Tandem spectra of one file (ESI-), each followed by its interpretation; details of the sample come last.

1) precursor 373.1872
59.014 100 C2H3O2-
71.014 50 C3H3O2-
72.993 4 C2HO3-
85.030 11 C4H5O2-
89.025 60 C3H5O3-
95.014 4 C5H3O2-
101.025 38 C4H5O3-
113.025 20 C5H5O3-
119.035 29 C4H7O4-
193.123 7 C12H17O2-
373.187 30 precursor
Result: Putatively 2-[2-[(Z)-pent-2-enyl]-3-[3,4,5-trihydroxy-6-(hydroxymethyl)oxan-2-yl]oxycyclopentyl]acetic acid (C18H30O8, [M-H]-): CCC=CCC1C(CC(=O)O)CCC1OC1OC(CO)C(O)C(O)C1O No standard was run, so an isomer is possible. (Lipids and lipid-like molecules > Fatty Acyls). Collision energy 27.5.

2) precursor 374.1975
58.030 5 C2H4NO-
59.014 12 C2H3O2-
72.009 10 C2H2NO2-
79.957 5
91.056 8 C7H7-
118.066 5 C8H8N-
147.045 48 C9H7O2-
164.072 91 C9H10NO2-
165.075 5
174.993 4
217.003 15
268.207 11 C19H26N-
312.197 38 C20H26NO2-
313.201 7
330.208 11 C20H28NO3-
356.187 28 C21H26NO4-
357.190 5
374.197 100 precursor
Result: C21H28NO5-; most likely C21H29NO5 as [M-H]-. No structure assigned. Class: Carboxylic acids and derivatives. Collision energy 27.5.

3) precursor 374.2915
59.014 100 C2H3O2-
115.077 17 C6H11O2-
174.992 5
217.003 21
Result: The ion is C20H40NO5-. Collision energy 27.5.

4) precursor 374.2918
59.014 100 C2H3O2-
217.003 18
Result: The ion is C20H40NO5-. Collision energy 27.5.

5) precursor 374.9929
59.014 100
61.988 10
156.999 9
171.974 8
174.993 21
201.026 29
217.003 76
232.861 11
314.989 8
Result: Unassigned. Collision energy 27.5.

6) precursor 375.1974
119.050 1 C8H7O-
136.017 3 C7H4O3-•
145.030 2 C9H5O2-
159.045 8 C10H7O2-
161.024 1 C9H5O3-
173.061 2 C11H9O2-
174.068 2 C11H10O2-•
175.040 2 C10H7O3-
185.061 2 C12H9O2-
187.040 8 C11H7O3-
190.064 4 C11H10O3-•
201.056 4 C12H9O3-
202.063 4 C12H10O3-•
251.071 10 C16H11O3-
263.072 3 C17H11O3-
305.119 2 C20H17O3-
333.181 2
375.197 100 precursor
Result: C25H27O3-; most likely C25H28O3 as [M-H]-. No structure assigned. Collision energy 27.5.
Possible structures for C25H28O3 [M-H]- (probability): CC(C)=CCCC(C)=CCc1c(O)ccc(C(=O)C=Cc2ccccc2)c1O: 16%; CC(C)=CCCC(C)=CCc1cc2c(cc1O)OC(c1ccccc1)CC2=O: 6%; other: 78%

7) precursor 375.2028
59.014 48 C2H3O2-
71.014 26 C3H3O2-
72.993 2 C2HO3-
83.014 3 C4H3O2-
85.030 6 C4H5O2-
89.025 22 C3H5O3-
101.025 14 C4H5O3-
113.025 9 C5H5O3-
119.035 7 C4H7O4-
183.139 4
195.139 10 C12H19O2-
213.150 5 C12H21O3-
227.130 3
375.203 100 precursor
Result: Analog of 2-(6-hydroxy-2,6-dimethylocta-2,7-dienoxy)-6-(hydroxymethyl)oxane-3,4,5-triol (C=CC(C)(O)CCC=C(C)COC1OC(CO)C(O)C(O)C1O); mass difference +44.0262, +C2H4O. That gives C18H32O8 ([M-H]-). Treat the relationship as a lead only. Collision energy 27.5.

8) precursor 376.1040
59.014 18 C2H3O2-
71.014 9 C3H3O2-
72.993 9 C2HO3-
85.030 20 C4H5O2-
109.030 10 C6H5O2-
110.001 13
111.009 10 C5H3O3-
135.045 72 C8H7O2-
136.988 19
140.012 16 C6H4O4-•
141.017 14
168.007 36 C7H4O5-•
169.014 14 C7H5O5-
172.002 32 C6H4O6-•
231.013 24
341.084 11
344.078 26 C17H14NO7-
376.104 100 precursor
Result: Tentative composition C18H18NO8-. Collision energy 27.5.

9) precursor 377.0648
135.045 100 C8H7O2-
136.049 5
179.035 7 C9H7O4-
297.098 6 C14H17O7-
341.088 16 C15H17O9-
Result: C15H18ClO9-; most likely C15H18O9 as [M+Cl]-. No structure assigned. Collision energy 27.5.

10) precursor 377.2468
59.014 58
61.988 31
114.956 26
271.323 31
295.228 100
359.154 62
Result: No annotation. Collision energy 27.5.

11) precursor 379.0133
284.033 68 C15H8O6-•
285.036 7
299.056 100 C16H11O6-
300.060 11
379.013 10 precursor
Result: C16H11O9S-; most likely C16H12O9S as [M-H]-. No structure assigned. Class: Flavonoids. Collision energy 27.5.
Possible structures for C16H12O9S [M-H]- (probability): COc1c(-c2ccc(O)cc2)oc2cc(OS(=O)(=O)O)cc(O)c2c1=O (in silico): 13%; other: 87%

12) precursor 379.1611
59.014 14 C2H3O2-
71.014 6 C3H3O2-
85.030 6 C4H5O2-
135.046 4 C8H7O2-
155.108 23 C9H15O2-
171.103 22 C9H15O3-
199.098 5 C10H15O4-
217.108 100 C10H17O5-
218.112 7
285.088 22
317.114 8
Result: C16H27O10-; most likely C16H28O10 as [M-H]-. No structure assigned. Class: Fatty Acyls. Collision energy 27.5.

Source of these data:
Organism listed for the study: Rhynchosia volubilis
MS platform: Q Exactive
Data set: Reference metabolome of Rhynchosia volubilis, several tissues, redundant spectra removed
